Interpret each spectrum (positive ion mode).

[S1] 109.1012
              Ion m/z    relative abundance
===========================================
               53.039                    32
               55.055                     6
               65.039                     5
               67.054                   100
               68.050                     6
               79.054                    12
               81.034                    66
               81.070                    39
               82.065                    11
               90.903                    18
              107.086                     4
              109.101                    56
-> Composition C8H13+; not identified further. RT 2.0 min.
Peaks:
- 53.039: C4H5+ (loss of C4H8)
- 55.055: C4H7+ (loss of C4H6)
- 65.039: C5H5+ (loss of C3H8)
- 67.054: C5H7+ (loss of C3H6)
- 79.054: C6H7+ (loss of C2H6)
- 81.070: C6H9+ (loss of C2H4)
- 109.101: precursor

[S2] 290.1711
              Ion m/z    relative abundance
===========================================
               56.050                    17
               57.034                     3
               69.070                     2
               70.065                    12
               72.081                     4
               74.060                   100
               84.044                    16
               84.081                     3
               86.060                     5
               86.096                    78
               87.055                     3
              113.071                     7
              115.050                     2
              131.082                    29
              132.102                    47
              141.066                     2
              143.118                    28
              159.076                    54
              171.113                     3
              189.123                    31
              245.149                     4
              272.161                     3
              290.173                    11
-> Ion C12H24N3O5+, likely [M+H]+ of C12H23N3O5; structure open. Likely class: Carboxylic acids and derivatives. RT 2.0 min.
Candidates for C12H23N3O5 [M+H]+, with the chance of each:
- 0.29 Thr-Gly-Leu, CC(C)CC(NC(=O)CNC(=O)C(N)C(C)O)C(=O)O
- 0.13 Thr-Gly-Ile, CCC(C)C(NC(=O)CNC(=O)C(N)C(C)O)C(=O)O
- 0.58 none of these
Peaks:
- 56.050: C3H6N+
- 70.065: C4H8N+
- 74.060: C3H8NO+
- 84.044: C4H6NO+
- 86.060: C4H8NO+
- 86.096: C5H12N+
- 113.071: C5H9N2O+
- 131.082: C5H11N2O2+
- 132.102: C6H14NO2+
- 143.118: C7H15N2O+
- 159.076: C6H11N2O3+
- 189.123: C8H17N2O3+
- 290.173: precursor

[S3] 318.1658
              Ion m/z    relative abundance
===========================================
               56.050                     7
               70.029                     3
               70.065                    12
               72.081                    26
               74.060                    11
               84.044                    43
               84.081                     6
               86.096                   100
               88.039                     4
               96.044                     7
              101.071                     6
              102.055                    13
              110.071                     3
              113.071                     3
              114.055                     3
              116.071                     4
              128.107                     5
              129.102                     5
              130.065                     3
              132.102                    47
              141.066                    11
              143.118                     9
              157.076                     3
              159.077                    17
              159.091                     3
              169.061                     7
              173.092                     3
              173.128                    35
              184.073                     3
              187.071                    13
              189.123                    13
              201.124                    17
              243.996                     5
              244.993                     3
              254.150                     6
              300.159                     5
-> Ion C13H24N3O6+, likely [M+H]+ of C13H23N3O6; structure open. RT 2.1 min.
Peaks:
- 56.050: C3H6N+
- 70.065: C4H8N+
- 72.081: C4H10N+
- 74.060: C3H8NO+
- 84.044: C4H6NO+
- 84.081: C5H10N+
- 86.096: C5H12N+
- 88.039: C3H6NO2+
- 96.044: C5H6NO+
- 101.071: C4H9N2O+
- 102.055: C4H8NO2+
- 116.071: C5H10NO2+
- 128.107: C7H14NO+
- 129.102: C6H13N2O+
- 132.102: C6H14NO2+
- 141.066: C6H9N2O2+
- 143.118: C7H15N2O+
- 159.077: C6H11N2O3+
- 169.061: C7H9N2O3+
- 173.128: C8H17N2O2+
- 187.071: C7H11N2O4+
- 189.123: C8H17N2O3+
- 201.124: C9H17N2O3+
- 254.150: C12H20N3O3+ (loss of CH2O2 + H2O)

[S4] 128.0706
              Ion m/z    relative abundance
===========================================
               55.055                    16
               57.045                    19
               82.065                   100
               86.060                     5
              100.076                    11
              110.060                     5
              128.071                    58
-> Composition C6H10NO2+; not identified further. RT 2.1 min.
Peaks:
- 55.055: C4H7+ (loss of C2H3NO2)
- 82.065: C5H8N+ (loss of CH2O2)
- 86.060: C4H8NO+ (loss of C2H2O)
- 100.076: C5H10NO+ (loss of CO)
- 110.060: C6H8NO+ (loss of H2O)
- 128.071: precursor

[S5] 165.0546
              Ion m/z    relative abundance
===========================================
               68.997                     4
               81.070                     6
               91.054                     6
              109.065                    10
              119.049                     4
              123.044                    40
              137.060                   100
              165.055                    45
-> Composition C9H9O3+; not identified further. RT 2.1 min.
Peaks:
- 68.997: C3HO2+ (loss of C6H8O)
- 81.070: C6H9+ (loss of C3O3)
- 91.054: C7H7+ (loss of C2H2O3)
- 109.065: C7H9O+ (loss of C2O2)
- 119.049: C8H7O+ (loss of CH2O2)
- 123.044: C7H7O2+ (loss of C2H2O)
- 137.060: C8H9O2+ (loss of CO)
- 165.055: precursor

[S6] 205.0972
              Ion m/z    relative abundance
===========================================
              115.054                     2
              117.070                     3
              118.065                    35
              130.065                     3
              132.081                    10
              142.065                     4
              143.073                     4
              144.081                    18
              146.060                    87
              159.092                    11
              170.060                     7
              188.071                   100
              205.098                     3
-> Putatively Tryptophan (C11H12N2O2, [M+H]+): c1(CC(N)C(=O)O)c[nH]c2ccccc12. RT 2.1 min.
Peaks:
- 115.054: C9H7+ (loss of C2H6N2O2)
- 117.070: C9H9+ (loss of C2H4N2O2)
- 118.065: C8H8N+ (loss of C3H5NO2)
- 130.065: C9H8N+ indolylmethyl (quinolinium)
- 132.081: C9H10N+ (loss of C2H3NO2)
- 142.065: C10H8N+ (loss of CH5NO2)
- 144.081: C10H10N+ (loss of CH3NO2)
- 146.060: C9H8NO+ (loss of C2H5NO)
- 159.092: C10H11N2+ tryptophan immonium
- 170.060: C11H8NO+ (loss of H2O + NH3)
- 188.071: C11H10NO2+ (loss of NH3)
- 205.098: precursor

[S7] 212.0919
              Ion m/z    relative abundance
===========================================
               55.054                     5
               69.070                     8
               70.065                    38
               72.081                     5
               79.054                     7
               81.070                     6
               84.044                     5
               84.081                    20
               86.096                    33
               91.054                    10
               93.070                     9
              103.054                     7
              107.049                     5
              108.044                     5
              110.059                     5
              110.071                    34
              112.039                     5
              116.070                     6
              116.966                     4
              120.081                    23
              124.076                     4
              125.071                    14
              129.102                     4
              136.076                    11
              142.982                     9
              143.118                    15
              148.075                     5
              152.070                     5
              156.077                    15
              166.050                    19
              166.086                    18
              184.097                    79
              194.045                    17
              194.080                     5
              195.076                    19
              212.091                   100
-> Composition C10H14NO4+; not identified further. RT 2.1 min.
Peaks:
- 55.054: C4H7+
- 69.070: C5H9+
- 70.065: C4H8N+
- 72.081: C4H10N+
- 79.054: C6H7+
- 81.070: C6H9+
- 84.044: C4H6NO+
- 84.081: C5H10N+
- 91.054: C7H7+
- 93.070: C7H9+
- 103.054: C8H7+
- 107.049: C7H7O+
- 108.044: C6H6NO+
- 110.059: C6H8NO+
- 112.039: C5H6NO2+
- 116.070: C5H10NO2+ (loss of C5H4O2)
- 120.081: C8H10N+ (loss of C2H4O4)
- 124.076: C7H10NO+ (loss of C3H4O3)
- 136.076: C8H10NO+ (loss of C2H4O3)
- 148.075: C9H10NO+ (loss of CH2O2 + H2O)
- 152.070: C8H10NO2+ (loss of C2H4O2)
- 166.050: C8H8NO3+ (loss of C2H6O)
- 166.086: C9H12NO2+ (loss of CH2O2)
- 184.097: C9H14NO3+ (loss of CO)
- 212.091: precursor

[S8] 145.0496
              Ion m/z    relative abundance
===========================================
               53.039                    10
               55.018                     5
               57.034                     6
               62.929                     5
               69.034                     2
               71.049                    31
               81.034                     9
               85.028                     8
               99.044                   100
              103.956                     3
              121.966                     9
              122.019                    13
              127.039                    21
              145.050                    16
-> Composition C6H9O4+; not identified further. RT 2.2 min.
Peaks:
- 53.039: C4H5+ (loss of C2H4O4)
- 55.018: C3H3O+ (loss of C3H6O3)
- 57.034: C3H5O+ (loss of C3H4O3)
- 71.049: C4H7O+ (loss of C2H2O3)
- 81.034: C5H5O+ (loss of CH2O2 + H2O)
- 85.028: C4H5O2+ (loss of C2H4O2)
- 99.044: C5H7O2+ (loss of CH2O2)
- 127.039: C6H7O3+ (loss of H2O)
- 145.050: precursor

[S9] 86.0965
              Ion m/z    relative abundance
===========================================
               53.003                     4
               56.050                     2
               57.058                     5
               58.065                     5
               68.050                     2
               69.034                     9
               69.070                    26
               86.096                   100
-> Composition C5H12N+; not identified further. May be an in-source fragment. RT 2.3 min.
Peaks:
- 56.050: C3H6N+ (loss of C2H6)
- 58.065: C3H8N+ (loss of C2H4)
- 69.070: C5H9+ (loss of NH3)
- 86.096: precursor

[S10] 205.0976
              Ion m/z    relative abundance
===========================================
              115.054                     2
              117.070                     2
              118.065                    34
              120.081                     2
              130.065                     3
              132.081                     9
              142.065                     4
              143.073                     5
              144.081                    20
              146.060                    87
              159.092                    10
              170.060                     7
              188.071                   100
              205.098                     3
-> Level 2: Tryptophan | C11H12N2O2 | [M+H]+ | NC(Cc1c[nH]c2ccccc12)C(=O)O. Class: Organoheterocyclic compounds / Indoles and derivatives. RT 2.3 min.
Peaks:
- 115.054: C9H7+ (loss of C2H6N2O2)
- 117.070: C9H9+ (loss of C2H4N2O2)
- 118.065: C8H8N+ (loss of C3H5NO2)
- 130.065: C9H8N+ indolylmethyl (quinolinium)
- 132.081: C9H10N+ (loss of C2H3NO2)
- 142.065: C10H8N+ (loss of CH5NO2)
- 144.081: C10H10N+ (loss of CH3NO2)
- 146.060: C9H8NO+ (loss of C2H5NO)
- 159.092: C10H11N2+ tryptophan immonium
- 170.060: C11H8NO+ (loss of H2O + NH3)
- 188.071: C11H10NO2+ (loss of NH3)
- 205.098: precursor

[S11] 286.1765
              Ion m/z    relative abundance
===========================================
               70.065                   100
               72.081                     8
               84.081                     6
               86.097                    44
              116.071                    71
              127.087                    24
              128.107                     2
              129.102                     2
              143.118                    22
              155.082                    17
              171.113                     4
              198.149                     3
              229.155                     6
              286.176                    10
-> Ion C13H24N3O4+, likely [M+H]+ of C13H23N3O4; structure open. RT 2.3 min.
Candidates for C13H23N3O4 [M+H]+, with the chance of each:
- 0.15 Gly-Pro-Ile, CCC(C)C(NC(=O)C1CCCN1C(=O)CN)C(=O)O
- 0.10 Gly-Pro-Leu, CC(C)CC(NC(=O)C1CCCN1C(=O)CN)C(=O)O
- 0.75 none of these
Peaks:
- 70.065: C4H8N+
- 72.081: C4H10N+
- 84.081: C5H10N+
- 86.097: C5H12N+
- 116.071: C5H10NO2+
- 127.087: C6H11N2O+
- 143.118: C7H15N2O+
- 155.082: C7H11N2O2+
- 171.113: C8H15N2O2+
- 229.155: C11H21N2O3+ (loss of C2H3NO)
- 286.176: precursor

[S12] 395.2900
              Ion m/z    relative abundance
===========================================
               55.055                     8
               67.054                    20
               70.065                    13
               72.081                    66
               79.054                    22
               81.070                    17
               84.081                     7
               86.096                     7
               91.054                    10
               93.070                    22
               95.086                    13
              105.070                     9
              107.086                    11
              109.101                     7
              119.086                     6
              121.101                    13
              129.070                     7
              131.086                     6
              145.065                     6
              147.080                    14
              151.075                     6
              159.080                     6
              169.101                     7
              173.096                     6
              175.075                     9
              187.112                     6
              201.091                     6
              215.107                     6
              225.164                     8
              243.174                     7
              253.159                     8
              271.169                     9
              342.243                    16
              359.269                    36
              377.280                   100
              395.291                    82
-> Composition C22H39N2O4+; not identified further. Another ion of the same compound would help confirm this. RT 2.5 min.
Peaks:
- 55.055: C4H7+
- 67.054: C5H7+
- 70.065: C4H8N+
- 72.081: C4H10N+
- 79.054: C6H7+
- 81.070: C6H9+
- 84.081: C5H10N+
- 86.096: C5H12N+
- 91.054: C7H7+
- 93.070: C7H9+
- 95.086: C7H11+
- 105.070: C8H9+
- 107.086: C8H11+
- 109.101: C8H13+
- 119.086: C9H11+
- 121.101: C9H13+
- 129.070: C10H9+
- 131.086: C10H11+
- 145.065: C10H9O+
- 147.080: C10H11O+
- 151.075: C9H11O2+
- 159.080: C11H11O+
- 169.101: C13H13+
- 173.096: C12H13O+
- 175.075: C11H11O2+
- 187.112: C13H15O+
- 201.091: C13H13O2+
- 215.107: C14H15O2+
- 342.243: C22H32NO2+ (loss of 2 H2O + NH3)
- 359.269: C22H35N2O2+ (loss of 2 H2O)
- 377.280: C22H37N2O3+ (loss of H2O)
- 395.291: precursor

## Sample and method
Sample origin: Mus musculus
Mass spectrometer: Q Exactive
Material: colon contents
Time: 12 days post infection
Method: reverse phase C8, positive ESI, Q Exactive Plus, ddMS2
Treatment: uninfected control
Project: Mice GIMap Large-Intestine Positive
